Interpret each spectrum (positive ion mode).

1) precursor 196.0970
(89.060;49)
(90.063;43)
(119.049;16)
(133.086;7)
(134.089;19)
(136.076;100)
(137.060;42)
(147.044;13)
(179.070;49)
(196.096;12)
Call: Ion C10H14NO3+, likely [M+H]+ of C10H13NO3; structure open. Estimated probability 0.73. Observed at 1.6 min.
Annotated peaks: 89.060 C4H9O2+; 119.049 C8H7O+ loss of C2H7NO2; 136.076 C8H10NO+ loss of C2H4O2; 137.060 C8H9O2+ loss of C2H5NO; 147.044 C9H7O2+ loss of CH7NO; 179.070 C10H11O3+ loss of NH3; 196.096 C10H14NO3+ (precursor)
Structure candidates for C10H13NO3 [M+H]+, most likely first: Tyrosine methyl ester, COC(=O)C(N)Cc1ccc(O)cc1 (0.23); not listed (0.77)

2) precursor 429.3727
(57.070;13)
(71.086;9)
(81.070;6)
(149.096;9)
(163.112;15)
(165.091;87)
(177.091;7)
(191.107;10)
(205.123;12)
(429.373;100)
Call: The ion is C29H49O2+. Estimated probability 0.99. Observed at 1.6 min.
Annotated peaks: 57.070 C4H9+; 71.086 C5H11+; 81.070 C6H9+; 149.096 C10H13O+; 163.112 C11H15O+; 165.091 C10H13O2+; 177.091 C11H13O2+; 191.107 C12H15O2+; 205.123 C13H17O2+; 429.373 C29H49O2+ (precursor)

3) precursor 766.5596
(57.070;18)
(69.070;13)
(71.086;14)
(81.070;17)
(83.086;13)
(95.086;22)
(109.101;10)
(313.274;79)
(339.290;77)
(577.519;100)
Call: phosphatidylglycerol (or its isomer BMP); PG 34:1; C40H77O10P; [M+NH4]+. Observed at 1.6 min.
Annotated peaks: 57.070 C4H9+; 69.070 C5H9+; 71.086 C5H11+; 81.070 C6H9+; 83.086 C6H11+; 95.086 C7H11+; 109.101 C8H13+; 313.274 C19H37O3+; 339.290 C21H39O3+; 577.519 C37H69O4+

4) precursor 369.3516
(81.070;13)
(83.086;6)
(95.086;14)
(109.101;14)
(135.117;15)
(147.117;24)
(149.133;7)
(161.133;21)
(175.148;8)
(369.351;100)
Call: The ion is C27H45+. Likely class: Steroids and steroid derivatives. May be an in-source fragment. Estimated probability 1.00. Observed at 1.7 min.
Annotated peaks: 81.070 C6H9+; 83.086 C6H11+; 95.086 C7H11+; 109.101 C8H13+; 135.117 C10H15+; 147.117 C11H15+; 149.133 C11H17+; 161.133 C12H17+; 175.148 C13H19+; 369.351 C27H45+ (precursor)

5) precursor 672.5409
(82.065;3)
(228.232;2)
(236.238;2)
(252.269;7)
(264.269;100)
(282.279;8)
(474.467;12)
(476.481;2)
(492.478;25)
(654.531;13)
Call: hexosylceramide; HexCer 18:1;O2/14:0; C38H73NO8; [M+H]+. Observed at 1.7 min.
Annotated peaks: 252.269 C17H34N+; 264.269 C18H34N+; 282.279 C18H36NO+; 474.467 C32H60NO+; 492.478 C32H62NO2+; 654.531 C38H72NO7+ loss of H2O

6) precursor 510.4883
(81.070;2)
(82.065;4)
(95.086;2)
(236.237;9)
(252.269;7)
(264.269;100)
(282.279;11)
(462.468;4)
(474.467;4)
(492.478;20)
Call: Lipid: Cer 18:1;O2/14:0 (C32H63NO3, [M+H]+). Observed at 1.7 min.
Annotated peaks: 236.237 C16H30N+; 252.269 C17H34N+; 264.269 C18H34N+; 282.279 C18H36NO+; 474.467 C32H60NO+ loss of 2 H2O; 492.478 C32H62NO2+ loss of H2O

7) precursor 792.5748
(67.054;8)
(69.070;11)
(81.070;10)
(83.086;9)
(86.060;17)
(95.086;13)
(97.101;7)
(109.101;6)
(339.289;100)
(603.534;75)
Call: The ion is C42H83NO10P+. Likely class: Glycerophospholipids. Estimated probability 0.99. Observed at 1.7 min.
Annotated peaks: 67.054 C5H7+; 69.070 C5H9+; 81.070 C6H9+; 83.086 C6H11+; 95.086 C7H11+; 97.101 C7H13+; 109.101 C8H13+; 339.289 C21H39O3+; 603.534 C39H71O4+

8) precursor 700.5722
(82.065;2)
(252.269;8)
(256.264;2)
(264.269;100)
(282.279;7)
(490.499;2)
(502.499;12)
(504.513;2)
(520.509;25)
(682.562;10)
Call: hexosylceramide; HexCer 18:1;O2/16:0; C40H77NO8; [M+H]+. Observed at 1.7 min.
Annotated peaks: 252.269 C17H34N+; 264.269 C18H34N+; 282.279 C18H36NO+; 502.499 C34H64NO+; 520.509 C34H66NO2+; 682.562 C40H76NO7+ loss of H2O

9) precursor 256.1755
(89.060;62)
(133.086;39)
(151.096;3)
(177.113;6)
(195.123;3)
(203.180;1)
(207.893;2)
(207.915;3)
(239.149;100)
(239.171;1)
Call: C10H22O6, seen as [M+NH4]+; assigned to pentaethylene glycol, OCCOCCOCCOCCOCCO. Estimated probability 0.91. Observed at 1.8 min.
Annotated peaks: 89.060 C4H9O2+ (piece *CCOCCO); 133.086 C6H13O3+ (piece *CCOCCOCCO); 177.113 C8H17O4+ (piece *CCOCCOCCOCCO); 239.149 C10H23O6+ loss of NH3
Structure candidates for C10H22O6 [M+NH4]+, most likely first: pentaethylene glycol, OCCOCCOCCOCCOCCO (0.91); not listed (0.09)

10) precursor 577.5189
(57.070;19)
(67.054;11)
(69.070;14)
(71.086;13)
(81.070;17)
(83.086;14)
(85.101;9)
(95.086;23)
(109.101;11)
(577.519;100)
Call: The ion is C37H69O4+. Likely class: Glycerolipids. Estimated probability 1.00. Observed at 1.8 min.
Annotated peaks: 57.070 C4H9+; 67.054 C5H7+; 69.070 C5H9+; 71.086 C5H11+; 81.070 C6H9+; 83.086 C6H11+; 85.101 C6H13+; 95.086 C7H11+; 109.101 C8H13+; 577.519 C37H69O4+ (precursor)

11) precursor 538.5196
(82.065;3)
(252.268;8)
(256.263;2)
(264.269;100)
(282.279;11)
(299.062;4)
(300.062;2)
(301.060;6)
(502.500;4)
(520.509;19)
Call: ceramide; Cer 18:1;O2/16:0; C34H67NO3; [M+H]+. Observed at 1.8 min.
Annotated peaks: 252.268 C17H34N+; 264.269 C18H34N+; 282.279 C18H36NO+; 520.509 C34H66NO2+ loss of H2O

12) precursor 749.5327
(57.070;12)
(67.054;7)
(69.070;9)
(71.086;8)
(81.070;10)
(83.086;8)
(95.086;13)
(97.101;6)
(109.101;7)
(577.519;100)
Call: Ion C40H78O10P+, likely [M+H]+ of C40H77O10P; structure open. Estimated probability 0.97. Observed at 1.9 min.
Annotated peaks: 57.070 C4H9+; 67.054 C5H7+; 69.070 C5H9+; 71.086 C5H11+; 81.070 C6H9+; 83.086 C6H11+; 95.086 C7H11+; 97.101 C7H13+; 109.101 C8H13+; 577.519 C37H69O4+

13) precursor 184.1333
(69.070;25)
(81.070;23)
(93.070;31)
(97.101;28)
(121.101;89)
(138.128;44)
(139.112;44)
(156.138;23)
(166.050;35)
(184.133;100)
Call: The ion is C10H18NO2+. Estimated probability 1.00. Observed at 1.9 min.
Annotated peaks: 69.070 C5H9+; 81.070 C6H9+; 93.070 C7H9+ loss of C3H9NO2; 97.101 C7H13+ loss of C3H5NO2; 121.101 C9H13+ loss of CH5NO2; 138.128 C9H16N+ loss of CH2O2; 139.112 C9H15O+ loss of CH3NO; 156.138 C9H18NO+ loss of CO; 184.133 C10H18NO2+ (precursor)

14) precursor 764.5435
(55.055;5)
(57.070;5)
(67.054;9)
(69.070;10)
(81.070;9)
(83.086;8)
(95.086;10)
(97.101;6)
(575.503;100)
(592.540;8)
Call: phosphatidylglycerol (or its isomer BMP); PG 34:2; C40H75O10P; [M+NH4]+. Observed at 1.9 min.
Annotated peaks: 55.055 C4H7+; 57.070 C4H9+; 67.054 C5H7+; 69.070 C5H9+; 81.070 C6H9+; 83.086 C6H11+; 95.086 C7H11+; 97.101 C7H13+; 575.503 C37H67O4+

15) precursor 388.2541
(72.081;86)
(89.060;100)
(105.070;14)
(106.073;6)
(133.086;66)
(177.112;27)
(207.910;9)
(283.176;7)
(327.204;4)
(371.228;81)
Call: The ion is C16H38NO9+. Likely class: Organooxygen compounds. Estimated probability 0.99. Observed at 1.9 min.
Annotated peaks: 89.060 C4H9O2+; 105.070 C8H9+; 133.086 C6H13O3+; 177.112 C8H17O4+; 283.176 C12H27O7+; 371.228 C16H35O9+ loss of NH3

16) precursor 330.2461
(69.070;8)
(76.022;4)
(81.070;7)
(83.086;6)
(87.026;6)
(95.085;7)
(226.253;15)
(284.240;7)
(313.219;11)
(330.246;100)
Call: Ion C18H36NO2S+, likely [M+H]+ of C18H35NO2S; structure open. Likely class: Carboxylic acids and derivatives. Estimated probability 0.97. Observed at 1.9 min.
Annotated peaks: 69.070 C5H9+; 76.022 C2H6NS+; 81.070 C6H9+; 83.086 C6H11+; 87.026 C4H7S+; 95.085 C7H11+; 226.253 C15H32N+; 284.240 C17H34NS+ loss of CH2O2; 313.219 C18H33O2S+ loss of NH3; 330.246 C18H36NO2S+ (precursor)
Structure candidates for C18H35NO2S [M+H]+, most likely first: CCCCCCCCCCCCCCC1NC(C(=O)O)CS1 (in silico) (0.21); not listed (0.79)

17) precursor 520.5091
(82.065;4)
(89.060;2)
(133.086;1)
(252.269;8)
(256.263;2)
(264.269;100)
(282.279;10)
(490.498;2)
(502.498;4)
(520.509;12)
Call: The ion is C34H66NO2+. Likely class: Sphingolipids. Estimated probability 1.00. Observed at 1.9 min.
Annotated peaks: 252.269 C17H34N+; 264.269 C18H34N+; 282.279 C18H36NO+; 520.509 C34H66NO2+ (precursor)

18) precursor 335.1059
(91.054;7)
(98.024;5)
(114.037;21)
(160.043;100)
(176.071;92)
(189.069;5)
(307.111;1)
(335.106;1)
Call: C16H18N2O4S, seen as [M+H]+. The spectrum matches Penicillin G, CC1(C)SC2C(NC(=O)Cc3ccccc3)C(=O)N2C1C(=O)O (MSI level 2). Compound class: Organic acids and derivatives / Carboxylic acids and derivatives. Observed at 1.9 min.
Annotated peaks: 91.054 C7H7+ benzyl/tropylium; 98.024 C4H4NO2+; 114.037 C5H8NS+; 160.043 C6H10NO2S+; 176.071 C10H10NO2+; 307.111 C15H19N2O3S+ loss of CO; 335.106 C16H19N2O4S+ (precursor)

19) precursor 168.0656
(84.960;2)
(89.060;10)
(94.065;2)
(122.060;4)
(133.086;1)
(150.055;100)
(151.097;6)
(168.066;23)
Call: Ion C8H10NO3+, likely [M+H]+ of C8H9NO3; structure open. Estimated probability 0.96. Observed at 1.9 min.
Annotated peaks: 150.055 C8H8NO2+ loss of H2O; 168.066 C8H10NO3+ (precursor)
Structure candidates for C8H9NO3 [M+H]+, most likely first: Pyridoxal, Cc1ncc(CO)c(C=O)c1O (0.32); 3-(5-hydroxy-2-pyridinyl)propanoic acid, O=C(O)CCc1ccc(O)cn1 (0.06); 3-(3-hydroxy-2-pyridinyl)propanoic acid, O=C(O)CCc1ncccc1O (0.06); not listed (0.56)

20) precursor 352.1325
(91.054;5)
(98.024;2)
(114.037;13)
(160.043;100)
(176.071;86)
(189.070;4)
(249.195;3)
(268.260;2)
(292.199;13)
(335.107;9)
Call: [M+NH4]+, C16H18N2O4S, CC1(C)SC2C(NC(=O)Cc3ccccc3)C(=O)N2C1C(=O)O, Penicillin G [level 2]. Observed at 1.9 min.
Annotated peaks: 91.054 C7H7+ benzyl/tropylium; 98.024 C4H4NO2+; 114.037 C5H8NS+; 160.043 C6H10NO2S+; 176.071 C10H10NO2+

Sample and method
Acquired on: Q Exactive HF
Preparation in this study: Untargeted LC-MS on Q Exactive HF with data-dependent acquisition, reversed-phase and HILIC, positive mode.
Sample: run type: pooled QC; method: HILIC, positive mode, DDA
Dataset: Metabolomics Workbench ST001429 - GNPS MYC regulates ribosome biogenesis and mitochondrial gene expression programs through its interaction with Host Cell Factor-1
Accession: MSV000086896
